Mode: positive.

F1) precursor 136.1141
122.094 95
121.087 999
120.080 119 C8H10N+
117.064 89
108.104 46
108.077 122
106.064 154 C7H8N+
ID: Composition C9H14N+; not identified further. Estimated probability 0.92. Observed at 7.7 min.

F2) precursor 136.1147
136.113 287 C9H14N+ (precursor)
134.094 306
122.087 165
121.088 999
120.080 625 C8H10N+
108.077 214
107.067 133
106.066 149 C7H8N+
103.057 176
ID: Composition C9H14N+; not identified further. Estimated probability 0.92. Observed at 8.2 min.

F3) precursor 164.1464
164.144 179 C11H18N+ (precursor)
162.121 75
149.119 320
148.947 44
148.113 102 C10H14N+
147.098 81
146.097 58
137.169 65
136.108 158
135.962 40
135.105 999
134.096 761 C9H12N+
132.078 53
122.977 24
121.089 149
120.079 173 C8H10N+
103.054 83
82.900 60
ID: Likely formula C11H17N ([M+H]+, ion C11H18N+). Estimated probability 0.97. Observed at 10.2 min.

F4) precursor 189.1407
174.124 129
174.115 145
172.105 135
159.093 169
149.120 557
148.110 372 C10H14N+
145.072 132
136.099 141
135.101 148
134.096 999 C9H12N+
120.968 86
116.061 160
113.842 138
ID: Composition C12H17N2+; not identified further. Estimated probability 0.91. Observed at 11.1 min.

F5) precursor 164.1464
164.144 175 C11H18N+ (precursor)
160.113 98
150.130 96
149.120 451
148.111 226 C10H14N+
136.110 200
135.104 999
134.096 543 C9H12N+
133.088 81
132.080 67
121.088 59
120.080 72 C8H10N+
117.073 80
116.871 83
106.062 87
ID: Likely formula C11H17N ([M+H]+, ion C11H18N+). Estimated probability 0.96. Observed at 11.3 min.

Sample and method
Source given for the study: Scleractinia
MS platform: maXis
Preparation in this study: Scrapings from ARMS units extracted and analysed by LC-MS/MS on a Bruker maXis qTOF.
This injection: material: ARMS unit scrapings; setting: coral reef with pH gradient, Papua New Guinea; method: maXis qTOF LC-MS
Dataset: Papua New Guinea pH gradient ARMS
Accession: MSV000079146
